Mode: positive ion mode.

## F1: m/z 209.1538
- 69.071,18 (C5H9+ (C8H12O2 lost))
- 107.086,19 (C8H11+ (C5H10O2 lost))
- 109.102,100 (C8H13+ (C5H8O2 lost))
- 117.960,16
- 121.101,16 (C9H13+ (C4H8O2 lost))
- 123.117,37 (C9H15+ (C4H6O2 lost))
- 133.101,14 (C10H13+ (C3H8O2 lost))
- 149.133,31 (C11H17+ (C2H4O2 lost))
- 151.112,11 (C10H15O+ (C3H6O lost))
- 173.133,16 (C13H17+ (2 H2O lost))
- 185.928,16
- 191.143,20 (C13H19O+ (H2O lost))
- 203.938,40
- 209.154,20 (C13H21O2+ (precursor))
ID: Ion formula C13H21O2+; adduct and structure open. (p = 1.00). Observed at 5.5 min.

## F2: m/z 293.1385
- 74.097,7
- 81.070,5 (C6H9+)
- 107.086,43 (C8H11+ (C8H10O5 lost))
- 109.101,14 (C8H13+ (C8H8O5 lost))
- 125.096,12 (C8H13O+ (C8H8O4 lost))
- 135.081,33 (C9H11O+ (C7H10O4 lost))
- 141.070,10 (C11H9+ (C5H12O5 lost))
- 142.073,13
- 149.023,19 (C8H5O3+ (C8H16O2 lost))
- 153.091,100 (C9H13O2+ (C7H8O3 lost))
- 159.117,11 (C12H15+ (C4H6O5 lost))
- 229.122,9 (C15H17O2+ (CH2O2 + H2O lost))
- 247.133,6 (C15H19O3+ (CH2O2 lost))
- 275.127,8 (C16H19O4+ (H2O lost))
ID: Ion C16H21O5+, likely [M+H]+ of C16H20O5; structure open. (p = 0.88). Observed at 5.6 min.

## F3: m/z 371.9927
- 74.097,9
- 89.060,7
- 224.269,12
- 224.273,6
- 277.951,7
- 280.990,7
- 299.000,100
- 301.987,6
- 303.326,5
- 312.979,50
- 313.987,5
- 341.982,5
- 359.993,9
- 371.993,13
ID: Unknown. Observed at 5.6 min.

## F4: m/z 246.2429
- 57.071,4 (C4H9+ (C10H23NO2 lost))
- 70.066,5
- 71.086,1 (C5H11+ (C9H21NO2 lost))
- 85.102,1 (C6H13+ (C8H19NO2 lost))
- 88.076,13
- 102.092,3
- 106.087,10
- 202.217,1 (C12H28NO+ (C2H4O lost))
- 228.232,7 (C14H30NO+ (H2O lost))
- 246.243,100 (C14H32NO2+ (precursor))
ID: Ion formula C14H32NO2+; adduct and structure open. (p = 1.00). Observed at 5.7 min.

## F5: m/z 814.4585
- 71.050,3 (C4H7O+)
- 81.070,8 (C6H9+)
- 83.050,65 (C5H7O+)
- 85.029,4 (C4H5O2+)
- 85.065,3 (C5H9O+)
- 88.076,4 (C4H10NO+)
- 98.097,3 (C6H12N+)
- 109.065,8 (C7H9O+)
- 127.075,100 (C7H11O2+)
- 156.102,4 (C8H14NO2+)
- 174.113,20 (C8H16NO3+)
ID: Putatively midecamycin (C41H67NO15, [M+H]+): CCC(=O)OC1CC(=O)OC(C)CC=CC=CC(O)C(C)CC(CC=O)C(OC2OC(C)C(OC3CC(C)(O)C(OC(=O)CC)C(C)O3)C(N(C)C)C2O)C1OC. Class: Organic oxygen compounds > Organooxygen compounds. Observed at 5.8 min.

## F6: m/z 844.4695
- 83.050,26 (C5H7O+)
- 88.076,8 (C4H10NO+)
- 98.097,6 (C6H12N+)
- 101.024,45
- 109.065,100 (C7H9O+)
- 116.071,4 (C5H10NO2+)
- 127.076,16 (C7H11O2+)
- 143.070,7
- 156.102,6 (C8H14NO2+)
- 174.113,49 (C8H16NO3+)
- 224.255,3
- 243.123,5
ID: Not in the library, but it fragments like midecamycin (CCC(=O)OC1CC(=O)OC(C)CC=CC=CC(O)C(C)CC(CC=O)C(OC2OC(C)C(OC3CC(C)(O)C(OC(=O)CC)C(C)O3)C(N(C)C)C2O)C1OC) offset by +30.0106 = +CH2O. 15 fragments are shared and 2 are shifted. That gives C42H69NO16 ([M+H]+). The link is tentative. Observed at 6.4 min.

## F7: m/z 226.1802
- 55.055,22 (C4H7+ (C9H17NO2 lost))
- 67.055,23 (C5H7+ (C8H17NO2 lost))
- 69.071,35 (C5H9+ (C8H15NO2 lost))
- 81.070,48 (C6H9+ (C7H15NO2 lost))
- 83.086,63 (C6H11+ (C7H13NO2 lost))
- 90.977,46
- 93.070,24 (C7H9+ (C6H15NO2 lost))
- 95.086,54 (C7H11+ (C6H13NO2 lost))
- 97.102,42 (C7H13+ (C6H11NO2 lost))
- 107.086,30 (C8H11+ (C5H13NO2 lost))
- 121.101,34 (C9H13+ (C4H11NO2 lost))
- 163.148,43 (C12H19+ (CH5NO2 lost))
- 180.175,89 (C12H22N+ (CH2O2 lost))
- 226.180,100 (C13H24NO2+ (precursor))
ID: Ion formula C13H24NO2+; adduct and structure open. (p = 1.00). Observed at 6.8 min.

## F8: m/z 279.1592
- 81.070,33 (C6H9+ (C10H14O4 lost))
- 105.070,34 (C8H9+ (C8H14O4 lost))
- 131.086,36 (C10H11+ (C6H12O4 lost))
- 143.086,27 (C11H11+ (C5H12O4 lost))
- 145.101,26 (C11H13+ (C5H10O4 lost))
- 159.081,30 (C11H11O+ (C5H12O3 lost))
- 159.117,98 (C12H15+ (C4H8O4 lost))
- 161.133,44 (C12H17+ (C4H6O4 lost))
- 173.133,40 (C13H17+ (C3H6O4 lost))
- 183.117,100 (C14H15+ (C2H8O4 lost))
- 201.127,96 (C14H17O+ (C2H6O3 lost))
- 219.138,67 (C14H19O2+ (C2H4O2 lost))
- 229.122,62 (C15H17O2+ (CH6O2 lost))
- 279.159,41 (C16H23O4+ (precursor))
ID: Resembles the [M+H-H2O]+ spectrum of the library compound (C=C1C(=O)OC2C1CCC(C)C(CCC(=O)O)C2(C)O, m/z 265.1434); the precursor differs by +CH2. (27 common, 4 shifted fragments) Ion formula C16H23O4+. Treat the relationship as a lead only. Observed at 7.1 min.

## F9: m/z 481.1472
- 204.925,7
- 211.037,10 (C11H8NaO3+)
- 225.052,27 (C12H10NaO3+)
- 226.060,16 (C12H11NaO3+•)
- 230.055,12 (C11H11NaO4+•)
- 233.042,15 (C10H10NaO5+)
- 248.066,36 (C11H13NaO5+•)
- 267.063,17 (C14H12NaO4+)
- 269.078,23 (C14H14NaO4+)
- 303.326,18
- 303.331,13
- 435.105,30 (C22H20NaO8+ (C2H6O lost))
- 450.128,80 (C23H23NaO8+•)
- 481.147,100 (C24H26NaO9+ (precursor))
ID: Ion C24H26NaO9+, likely [M+Na]+ of C24H26O9; structure open. (p = 0.92). Observed at 7.1 min.

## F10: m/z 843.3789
- 70.066,37 (C4H8N+)
- 95.086,29 (C7H11+)
- 97.076,43 (C5H9N2+)
- 99.092,64 (C5H11N2+)
- 190.084,52 (C9H13NNaO2+)
- 248.126,33 (C12H19NNaO3+)
- 318.204,34 (C17H29NNaO3+)
- 320.040,29 (C14H10NO8+)
- 321.048,28 (C15H10N2NaO5+)
- 685.273,45
- 745.294,52 (C38H46N2NaO12+ (C5H10N2 lost))
- 765.347,24 (C41H50N4NaO9+ (C2H6O3 lost))
- 783.358,83 (C41H52N4NaO10+ (C2H4O2 lost))
- 843.379,100 (C43H56N4NaO12+ (precursor))
ID: Ion C43H56N4NaO12+, likely [M+Na]+ of C43H56N4O12; structure open. Class: Naphthofurans. (p = 0.98). Observed at 7.7 min.
Structure candidates for C43H56N4O12 [M+Na]+, most likely first: COC1C=COC2(C)Oc3c(C)c(O)c4c(c3C2=O)C(=O)C(C=NN2CCN(C)CC2)=C(NC(=O)C(C)=CC=CC(C)C(O)C(C)C(O)C(C)C(OC(C)=O)C1C)C4=O: 0.30 | COC1C=COC2(C)Oc3c(C)c(O)c4c(O)c(c(C=NN=CN5CCCC5)c(O)c4c3C2=O)NC(=O)C(C)=CC=CC(C)C(O)C(C)C(O)C(C)C(OC(C)=O)C1C: 0.04 | COC1C=COC2(C)OC3C#CC(=O)c4c(O)c(c(C=NN5CCN(C)CC5)c(O)c4C3=C2O)NC(=O)C(C)=CC=CC(C)C(O)C(C)C(O)C(C)C(OC(C)=O)C1C: 0.04 | none of these: 0.62

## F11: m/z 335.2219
- 109.102,14 (C8H13+)
- 121.101,13 (C9H13+)
- 123.117,11 (C9H15+)
- 147.117,10 (C11H15+ (C9H16O4 lost))
- 173.096,34 (C12H13O+ (C8H18O3 lost))
- 173.133,10 (C13H17+ (C7H14O4 lost))
- 175.112,16 (C12H15O+ (C8H16O3 lost))
- 215.143,10 (C15H19O+ (C5H12O3 lost))
- 219.102,57 (C13H15O3+ (C7H16O lost))
- 243.211,12 (C18H27+ (C2H4O4 lost))
- 253.195,10 (C19H25+ (CH6O4 lost))
- 271.206,100 (C19H27O+ (CH2O2 + H2O lost))
- 289.216,31 (C19H29O2+ (CH2O2 lost))
- 303.330,13
ID: Ion C20H31O4+, likely [M+H]+ of C20H30O4; structure open. (p = 0.87). Observed at 8.2 min.

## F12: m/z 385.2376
- 81.070,29 (C6H9+)
- 93.070,33 (C7H9+)
- 105.070,29 (C8H9+)
- 107.086,51 (C8H11+)
- 133.101,31 (C10H13+)
- 143.086,40 (C11H11+)
- 145.101,37 (C11H13+)
- 147.117,52 (C11H15+)
- 151.039,29 (C8H7O3+)
- 161.133,51 (C12H17+)
- 253.195,45 (C19H25+ (C5H8O4 lost))
- 349.216,30 (C24H29O2+ (2 H2O lost))
- 367.227,52 (C24H31O3+ (H2O lost))
- 385.237,100 (C24H33O4+ (precursor))
ID: Ion C24H33O4+, likely [M+H]+ of C24H32O4; structure open. Class: Steroids and steroid derivatives. (p = 0.94). Observed at 8.8 min.
Structure candidates, most likely first: Resibufogenin, CC12CCC(O)CC1CCC1C2CCC2(C)C(c3ccc(=O)oc3)CC3OC312 as [M+H]+: 0.28 | CC12CCC(O)CC1CCC1C2CCC2(C)C(C34C=CC(=O)OC3O4)CCC12O as [M+H-H2O]+: 0.06 | CC12CCC(O)CC1CCC1C2CCC2(C)C(O)(c3ccc(=O)oc3)CCC12O as [M+H-H2O]+: 0.06 | CC1CC2C(CCC3CC(O)CCC32C)C23OC2CC(c2ccc(=O)oc2)C13 as [M+H]+: 0.04 | none of these: 0.56

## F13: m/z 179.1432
- 55.935,14
- 67.055,24 (C5H7+ (C7H12O lost))
- 81.070,11 (C6H9+ (C6H10O lost))
- 95.050,100 (C6H7O+ (C6H12 lost))
- 95.086,14 (C7H11+ (C5H8O lost))
- 109.065,14 (C7H9O+ (C5H10 lost))
- 119.086,13 (C9H11+ (C3H8O lost))
- 123.081,22 (C8H11O+ (C4H8 lost))
- 128.951,45
- 137.096,11 (C9H13O+ (C3H6 lost))
- 146.961,23
- 155.975,25
- 161.133,10 (C12H17+ (H2O lost))
- 179.143,94 (C12H19O+ (precursor))
ID: Ion formula C12H19O+; adduct and structure open. (p = 1.00). Observed at 8.9 min.
Structure candidates for C12H18O [M+H]+, most likely first: CCCCCCCC1=CC=CC1=O (in silico): 0.07 | 3a,7,7-trimethyl-4,5,6,7a-tetrahydroinden-1-one, CC1(C)CCCC2(C)C=CC(=O)C12: 0.03 | none of these: 0.90

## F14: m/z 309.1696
- 57.071,10 (C4H9+)
- 59.050,9 (C3H7O+)
- 90.977,46
- 95.086,100 (C7H11+)
- 111.044,11 (C6H7O2+ (C11H18O3 lost))
- 113.096,59 (C7H13O+ (C10H12O4 lost))
- 121.065,9 (C8H9O+ (C9H16O4 lost))
- 145.101,12 (C11H13+ (C6H12O5 lost))
- 161.060,9 (C10H9O2+ (C7H16O3 lost))
- 203.143,14 (C14H19O+ (C3H6O4 lost))
- 213.127,15 (C15H17O+ (C2H8O4 lost))
- 222.219,30
- 222.225,13
- 303.329,13
ID: Ion C17H25O5+, likely [M+H]+ of C17H24O5; structure open. (p = 0.90). Observed at 9.3 min.
Structure candidates for C17H24O5 [M+H]+, most likely first: CC(=O)OC1C=C2COC(=O)C2(O)C2(C)CCCC(C)(C)C12 (in silico): 0.05 | cinnamosmolide, CC(=O)OC1C=C2C(=O)OCC2(O)C2(C)CCCC(C)(C)C12: 0.05 | CC(=O)OC12CC3(O)COC4C=C(C)CCC4(CO1)C3(C)C2: 0.03 | 15-decalonectrin, CC(=O)OC1CC2(C)C3(CO)CCC(C)=CC3OC1C21CO1: 0.03 | none of these: 0.84

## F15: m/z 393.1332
- 95.050,7 (C6H7O+)
- 113.060,4
- 113.096,4 (C7H13O+)
- 191.070,16 (C11H11O3+)
- 201.128,5
- 219.138,4
- 333.112,8 (C21H17O4+ (C2H4O2 lost))
- 335.091,6 (C20H15O5+ (C3H6O lost))
- 347.092,5 (C21H15O5+ (C2H6O lost))
- 347.128,4 (C22H19O4+ (CH2O2 lost))
- 350.115,4
- 362.115,4
- 365.138,100 (C22H21O5+ (CO lost))
- 393.133,20 (C23H21O6+ (precursor))
ID: Ion formula C23H21O6+; adduct and structure open. Class: Isoflavonoids. (p = 1.00). Observed at 9.3 min.

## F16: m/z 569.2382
- 105.034,100 (C7H5O+)
- 105.070,14 (C8H9+)
- 121.065,13 (C8H9O+)
- 121.101,18 (C9H13+)
- 123.081,17 (C8H11O+)
- 133.065,23 (C9H9O+)
- 135.081,10 (C9H11O+)
- 147.081,18 (C10H11O+)
- 149.096,10 (C10H13O+)
- 159.080,11 (C11H11O+)
- 224.268,10
- 224.272,15
- 263.143,11 (C19H19O+)
- 309.149,14 (C20H21O3+)
ID: Ion formula C31H37O10+; adduct and structure open. Class: Prenol lipids. (p = 1.00). Observed at 9.4 min.

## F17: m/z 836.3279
- 105.034,100 (C7H5O+)
- 118.065,13 (C8H8N+)
- 118.087,18 (C5H12NO2+)
- 122.060,16 (C7H8NO+)
- 133.101,6 (C10H13+)
- 143.086,4 (C11H11+)
- 217.278,11
- 237.127,5 (C17H17O+)
- 239.143,5 (C17H19O+)
- 240.102,15 (C15H14NO2+)
- 281.154,5 (C19H21O2+)
- 303.328,14
- 394.103,5
- 395.106,5
ID: Ion formula C47H50NO13+; adduct and structure open. (p = 1.00). Observed at 9.4 min.
Structure candidates, most likely first: Paclitaxel, CC(=O)OC1C(=O)C2(C)C(O)CC3OCC3(OC(C)=O)C2C(OC(=O)c2ccccc2)C2(O)CC(OC(=O)C(O)C(NC(=O)c3ccccc3)c3ccccc3)C(C)=C1C2(C)C as [M+H-H2O]+: 0.30 | CC(=O)OC1C(=O)C23CC2CC2OCC2(OC(C)=O)C3C(OC(=O)c2ccccc2)C2(O)CC(OC(=O)C(O)C(NC(=O)c3ccccc3)c3ccccc3)C(C)=C1C2(C)C as [M+H]+: 0.11 | C=C(C)C12CC(OC(=O)C(O)C(NC(=O)c3ccccc3)c3ccccc3)C(C)=C1C(OC(C)=O)C(=O)C1(C)C(O)CC3OCC3(OC(C)=O)C1C2OC(=O)c1ccccc1 as [M+H]+: 0.08 | CC(=O)OC1C(=O)C2(C)C(O)CC3OCC3(OC(C)=O)C2C(CC(=O)c2ccccc2)C2(O)CC3(OC(=O)C(O)C(NC(=O)c4ccccc4)c4ccccc4)C(C)=C1C32C as [M+H]+: 0.07 | CC(=O)OC1CC2OCC2(OC(C)=O)C2C(OC(=O)c3ccccc3)C3CC(OC(=O)C(O)C(NC(=O)c4ccccc4)c4ccccc4)C(C)=C(C(=O)C(=O)C12C)C3(C)C as [M+H]+ (in silico): 0.03 | none of these: 0.41

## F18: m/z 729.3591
- 81.039,4
- 205.095,5 (C9H14N2NaO2+)
- 294.142,10 (C12H21N3NaO4+)
- 303.330,6
- 363.164,4 (C15H24N4NaO5+)
- 379.163,3 (C20H24N2NaO4+)
- 391.195,17 (C17H28N4NaO5+)
- 460.217,7 (C20H31N5NaO6+)
- 476.216,14
- 515.263,5
- 543.258,8
- 586.300,20 (C31H41N5NaO5+ (C6H9NO3 lost))
- 632.306,18 (C32H43N5NaO7+ (C5H7NO lost))
- 729.358,100 (C37H50N6NaO8+ (precursor))
ID: Ion C37H50N6NaO8+, likely [M+Na]+ of C37H50N6O8; structure open. Class: Peptidomimetics. (p = 0.92). Observed at 9.5 min.
Structure candidates for C37H50N6O8 [M+Na]+, most likely first: CCCC=CC=CC(=O)NC(Cc1ccccc1)C(=O)NC1COC(=O)C2CCCN2C(=O)C(C)NC(=O)C(C)N(C)C(=O)C2CCCN2C1=O (in silico): 0.17 | none of these: 0.83

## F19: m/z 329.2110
- 98.985,3
- 107.086,28 (C8H11+)
- 147.117,4 (C11H15+ (C10H14O3 lost))
- 149.096,3
- 163.075,100 (C10H11O2+ (C11H18O lost))
- 163.112,4
- 165.128,14 (C11H17O+ (C10H12O2 lost))
- 187.112,5 (C13H15O+ (C8H14O2 lost))
- 211.112,3
- 253.159,9 (C18H21O+ (C3H8O2 lost))
- 283.206,4
- 311.200,6 (C21H27O2+ (H2O lost))
- 329.211,8 (C21H29O3+ (precursor))
ID: Ion formula C21H29O3+; adduct and structure open. (p = 1.00). Observed at 9.6 min.

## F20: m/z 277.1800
- 57.071,27 (C4H9+)
- 67.055,9 (C5H7+)
- 81.070,8 (C6H9+ (C11H16O3 lost))
- 91.055,7 (C7H7+ (C10H18O3 lost))
- 93.070,9 (C7H9+ (C10H16O3 lost))
- 105.070,7 (C8H9+ (C9H16O3 lost))
- 109.102,8 (C8H13+ (C9H12O3 lost))
- 119.086,9 (C9H11+ (C8H14O3 lost))
- 121.101,7 (C9H13+ (C8H12O3 lost))
- 177.127,9 (C12H17O+ (C5H8O2 lost))
- 179.107,15 (C11H15O2+ (C6H10O lost))
- 224.265,7
- 235.169,100 (C15H23O2+ (C2H2O lost))
- 277.180,56 (C17H25O3+ (precursor))
ID: Ion formula C17H25O3+; adduct and structure open. (p = 1.00). Observed at 10.1 min.

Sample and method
MS platform: Q Exactive HF
Preparation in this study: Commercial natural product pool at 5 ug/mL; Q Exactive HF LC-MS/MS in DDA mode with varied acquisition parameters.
Sample metadata: material: commercial natural products pool; dose: 5 ug/mL; method: DDA, MS2 resolution 120K
Project: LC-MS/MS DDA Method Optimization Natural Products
Tags: Natural compounds, Parameters, DDA
MassIVE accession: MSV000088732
